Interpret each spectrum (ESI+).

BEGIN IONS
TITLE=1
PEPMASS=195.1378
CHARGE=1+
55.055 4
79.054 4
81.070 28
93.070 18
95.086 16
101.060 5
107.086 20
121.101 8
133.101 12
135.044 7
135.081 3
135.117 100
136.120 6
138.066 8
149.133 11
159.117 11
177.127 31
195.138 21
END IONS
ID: Composition C12H19O2+; not identified further. Likely class: Lactones. RT 300 s.
Peak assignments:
- 195.138 precursor
- 177.127 C12H17O+
- 159.117 C12H15+
- 149.133 C11H17+
- 135.117 C10H15+
- 133.101 C10H13+
- 121.101 C9H13+
- 107.086 C8H11+
- 101.060 C5H9O2+
- 95.086 C7H11+
- 93.070 C7H9+
- 81.070 C6H9+
- 55.055 C4H7+

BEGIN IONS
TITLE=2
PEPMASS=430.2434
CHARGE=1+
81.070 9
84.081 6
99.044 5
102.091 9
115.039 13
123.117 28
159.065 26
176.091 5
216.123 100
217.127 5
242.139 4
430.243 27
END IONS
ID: Composition C21H36NO8+; not identified further. Likely class: Carboxylic acids and derivatives. RT 186 s.
Peak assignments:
- 430.243 precursor
- 242.139 C12H20NO4+
- 216.123 C10H18NO4+
- 176.091 C7H14NO4+
- 159.065 C7H11O4+
- 123.117 C9H15+
- 115.039 C5H7O3+
- 102.091 C5H12NO+
- 99.044 C5H7O2+
- 84.081 C5H10N+
- 81.070 C6H9+

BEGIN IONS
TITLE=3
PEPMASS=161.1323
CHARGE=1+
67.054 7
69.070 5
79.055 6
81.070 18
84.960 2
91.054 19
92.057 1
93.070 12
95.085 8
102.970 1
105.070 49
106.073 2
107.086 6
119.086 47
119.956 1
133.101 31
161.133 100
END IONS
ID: Composition C12H17+; not identified further. RT 298 s.
Peak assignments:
- 161.133 precursor
- 133.101 C10H13+
- 119.086 C9H11+
- 107.086 C8H11+
- 105.070 C8H9+
- 95.085 C7H11+
- 93.070 C7H9+
- 91.054 C7H7+
- 81.070 C6H9+
- 79.055 C6H7+
- 69.070 C5H9+
- 67.054 C5H7+

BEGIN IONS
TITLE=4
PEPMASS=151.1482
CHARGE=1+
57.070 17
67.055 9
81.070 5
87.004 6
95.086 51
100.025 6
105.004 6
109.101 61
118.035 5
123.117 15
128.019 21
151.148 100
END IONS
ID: Composition C11H19+; not identified further. RT 287 s.
Peak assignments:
- 151.148 precursor
- 123.117 C9H15+
- 109.101 C8H13+
- 95.086 C7H11+
- 81.070 C6H9+
- 67.055 C5H7+
- 57.070 C4H9+

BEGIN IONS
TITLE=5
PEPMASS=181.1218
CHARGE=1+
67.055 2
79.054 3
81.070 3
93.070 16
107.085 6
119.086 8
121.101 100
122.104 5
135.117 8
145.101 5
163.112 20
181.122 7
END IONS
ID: Composition C11H17O2+; not identified further. RT 299 s.
Peak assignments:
- 181.122 precursor
- 163.112 C11H15O+
- 145.101 C11H13+
- 135.117 C10H15+
- 121.101 C9H13+
- 119.086 C9H11+
- 107.085 C8H11+
- 93.070 C7H9+

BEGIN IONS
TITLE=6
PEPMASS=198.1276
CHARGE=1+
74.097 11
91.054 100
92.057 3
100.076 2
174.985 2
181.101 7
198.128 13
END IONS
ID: Composition C14H16N+; not identified further. Likely class: Benzene and substituted derivatives. RT 165 s.
Peak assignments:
- 198.128 precursor
- 181.101 C14H13+
- 91.054 C7H7+

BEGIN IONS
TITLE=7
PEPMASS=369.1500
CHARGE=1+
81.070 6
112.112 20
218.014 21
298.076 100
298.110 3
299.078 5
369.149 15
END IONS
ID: C19H26Cl2N2O, seen as [M+H]+; assigned to CN(C(=O)Cc1ccc(Cl)c(Cl)c1)C1CCCCC1N1CCCC1. Likely class: Benzene and substituted derivatives. RT 251 s.
Peak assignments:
- 369.149 precursor
- 298.076 C15H18Cl2NO+ from *C1CCCCC1N(C)C(=O)Cc1ccc(Cl)c(Cl)c1
- 218.014 C9H10Cl2NO+ from *N(C)C(=O)Cc1ccc(Cl)c(Cl)c1
- 112.112 C7H14N+
- 81.070 C6H9+
Candidates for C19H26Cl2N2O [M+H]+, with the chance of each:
- CN(C(=O)Cc1ccc(Cl)c(Cl)c1)C1CCCCC1N1CCCC1 (100%)
- other (0%)

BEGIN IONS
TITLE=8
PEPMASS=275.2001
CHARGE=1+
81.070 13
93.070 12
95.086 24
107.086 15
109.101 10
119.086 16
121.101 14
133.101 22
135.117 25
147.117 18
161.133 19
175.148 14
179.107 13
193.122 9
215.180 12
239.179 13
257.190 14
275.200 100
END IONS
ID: Composition C18H27O2+; not identified further. RT 300 s.
Peak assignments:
- 275.200 precursor
- 257.190 C18H25O+
- 239.179 C18H23+
- 215.180 C16H23+
- 193.122 C12H17O2+
- 179.107 C11H15O2+
- 175.148 C13H19+
- 161.133 C12H17+
- 147.117 C11H15+
- 135.117 C10H15+
- 133.101 C10H13+
- 121.101 C9H13+
- 119.086 C9H11+
- 109.101 C8H13+
- 107.086 C8H11+
- 95.086 C7H11+
- 93.070 C7H9+
- 81.070 C6H9+

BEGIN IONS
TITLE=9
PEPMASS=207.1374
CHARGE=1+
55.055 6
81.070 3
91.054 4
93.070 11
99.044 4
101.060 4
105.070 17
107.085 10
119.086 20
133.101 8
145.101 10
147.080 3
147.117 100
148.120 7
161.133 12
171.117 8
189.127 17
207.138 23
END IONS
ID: Composition C13H19O2+; not identified further. RT 299 s.
Peak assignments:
- 207.138 precursor
- 189.127 C13H17O+
- 171.117 C13H15+
- 161.133 C12H17+
- 147.117 C11H15+
- 145.101 C11H13+
- 133.101 C10H13+
- 119.086 C9H11+
- 107.085 C8H11+
- 105.070 C8H9+
- 93.070 C7H9+
- 55.055 C4H7+

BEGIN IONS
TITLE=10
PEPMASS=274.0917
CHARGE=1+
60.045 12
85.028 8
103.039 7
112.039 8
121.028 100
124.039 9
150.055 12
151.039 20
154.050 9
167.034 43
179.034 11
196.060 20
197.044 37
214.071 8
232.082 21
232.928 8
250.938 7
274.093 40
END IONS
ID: Composition C11H16NO7+; not identified further. Likely class: Organooxygen compounds. RT 14 s.
Peak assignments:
- 274.093 precursor
- 232.082 C9H14NO6+
- 214.071 C9H12NO5+
- 197.044 C9H9O5+
- 196.060 C9H10NO4+
- 179.034 C9H7O4+
- 167.034 C8H7O4+
- 154.050 C7H8NO3+
- 151.039 C8H7O3+
- 150.055 C8H8NO2+
- 124.039 C6H6NO2+
- 121.028 C7H5O2+
- 112.039 C5H6NO2+
- 103.039 C4H7O3+
- 85.028 C4H5O2+
- 60.045 C2H6NO+

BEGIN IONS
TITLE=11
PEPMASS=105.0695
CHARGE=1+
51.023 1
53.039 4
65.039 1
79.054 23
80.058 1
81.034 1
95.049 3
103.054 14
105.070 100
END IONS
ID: Composition C8H9+; not identified further. RT 299 s.
Peak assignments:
- 105.070 precursor
- 79.054 C6H7+
- 53.039 C4H5+

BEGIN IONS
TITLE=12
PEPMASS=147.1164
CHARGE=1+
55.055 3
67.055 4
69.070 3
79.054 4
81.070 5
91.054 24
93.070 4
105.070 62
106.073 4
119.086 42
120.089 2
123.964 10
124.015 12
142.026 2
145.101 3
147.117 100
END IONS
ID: Composition C11H15+; not identified further. RT 299 s.
Peak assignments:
- 147.117 precursor
- 119.086 C9H11+
- 105.070 C8H9+
- 93.070 C7H9+
- 91.054 C7H7+
- 81.070 C6H9+
- 79.054 C6H7+
- 69.070 C5H9+
- 67.055 C5H7+
- 55.055 C4H7+

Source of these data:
Instrument: Q Exactive
Run details: run type: standard; material: murideoxycholic acid; method: C18 reverse phase, positive ESI, Q Exactive
Title: ONR Primary Bile acids
MassIVE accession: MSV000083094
